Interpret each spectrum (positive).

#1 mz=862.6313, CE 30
strong (>30%): 184.0735 [C5H15NO4P+]
medium (5-30%): 86.0972 [C5H12N+] 92.1013
weak (<5%): 125.0005
Best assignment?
phosphatidylcholine; PC 42:6; C50H88NO8P; [M+H]+. Only the total of carbons and double bonds is known. RT 173 s.

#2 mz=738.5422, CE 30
strong (>30%): 67.0551 [C5H7+] 79.0548 [C6H7+] 81.0705 [C6H9+] 91.0550 [C7H7+] 92.0997 92.1050 93.0705 [C7H9+] 95.0859 [C7H11+] 105.0705 [C8H9+] 107.0860 [C8H11+] 119.0864 [C9H11+] 184.0734 [C5H15NO4P+] 185.0772 186.0771 [C8H12NO4+] 203.1796 [C15H23+] 280.2998 361.2730 378.2769
medium (5-30%): 69.0708 [C5H9+] 121.1018 [C9H13+] 124.8301 663.5535 [C41H76O4P+ (CHNO3 lost)]
What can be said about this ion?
[M+H]+ of PC O-34:5, C42H76NO7P (rule-based lipid annotation). Sum composition; the individual chains are not resolved. RT 173 s.

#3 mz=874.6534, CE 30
strong (>30%): 184.0734 689.6453 [C45H85O4+ (C3H8NO6P lost)]
medium (5-30%): 67.0550 [C5H7+] 69.0707 [C5H9+] 71.0863 [C5H11+] 81.0706 [C6H9+] 83.0864 [C6H11+] 85.1018 [C6H13+] 92.1052 95.0861 [C7H11+] 97.1018 [C7H13+] 109.1018 [C8H13+] 111.1173 [C8H15+] 265.2529 289.8292 694.5474
Which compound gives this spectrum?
Fragments are those of a phosphatidylserine. Mass fits PS 42:1, C48H92NO10P, as [M+H]+. RT 177 s.

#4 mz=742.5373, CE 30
strong (>30%): 184.0734
medium (5-30%): 86.0972 [C5H12N+] 603.5344 [C37H72NaO4+ (C2H6NO4P lost)]
weak (<5%): 69.0708 81.0706 83.0863 95.0860 [C7H11+] 125.0000
Which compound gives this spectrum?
Ion formula C39H78NNaO8P+; adduct and structure open. Likely class: Glycerophospholipids. Another ion of the same compound would help confirm this. Estimated probability 0.91. RT 172 s.

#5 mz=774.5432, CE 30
strong (>30%): 184.0735 [C5H15NO4P+] 385.2741 [C18H42O6P+]
medium (5-30%): 67.0551 [C5H7+] 79.0551 [C6H7+] 81.0706 [C6H9+] 86.0970 [C5H12N+] 91.0548 [C7H7+] 92.1055 93.0705 [C7H9+] 95.0860 [C7H11+] 105.0703 [C8H9+] 107.0859 [C8H11+] 119.0859 [C9H11+] 121.1015 [C9H13+] 131.0857 [C10H11+] 185.0771 186.0784 292.2994 390.2751
weak (<5%): 69.0707 [C5H9+] 117.0705 [C9H9+] 133.1014 [C10H13+]
Which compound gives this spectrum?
Ion formula C45H77NO7P+; adduct and structure open. Likely class: Glycerophospholipids. Estimated probability 0.99. RT 171 s.

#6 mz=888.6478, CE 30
strong (>30%): 184.0737 [C5H15NO4P+]
medium (5-30%): 83.9541 99.8861 408.8836 563.0586 766.7046
Best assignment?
[M+H]+ of PC 44:7, C52H90NO8P (rule-based lipid annotation). RT 176 s.

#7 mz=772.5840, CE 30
strong (>30%): 184.0734 [C5H15NO4P+]
medium (5-30%): 86.0972 [C5H12N+]
What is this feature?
Ion formula C43H83NO8P+; adduct and structure open. Likely class: Glycerophospholipids. Estimated probability 1.00. RT 171 s.

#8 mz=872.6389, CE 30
strong (>30%): 687.6292
medium (5-30%): 69.0707 [C5H9+] 83.0861 [C6H11+] 95.0862 [C7H11+] 97.1019 [C7H13+] 109.1013 [C8H13+] 135.1175 [C10H15+] 141.8464 184.0741 292.6869 302.0398 466.7046 712.2200 778.9526
Best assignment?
PS 42:2, C48H90NO10P, [M+H]+; phosphatidylserine by its class-specific fragments. RT 172 s.

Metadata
Sample origin: Homo sapiens
Mass spectrometer: Thermo Q Exactive Orbitrap
Method: positive ion mode, C18 reversed phase
Material: melanoma cells
Extract: methanol
Strain: A375
Run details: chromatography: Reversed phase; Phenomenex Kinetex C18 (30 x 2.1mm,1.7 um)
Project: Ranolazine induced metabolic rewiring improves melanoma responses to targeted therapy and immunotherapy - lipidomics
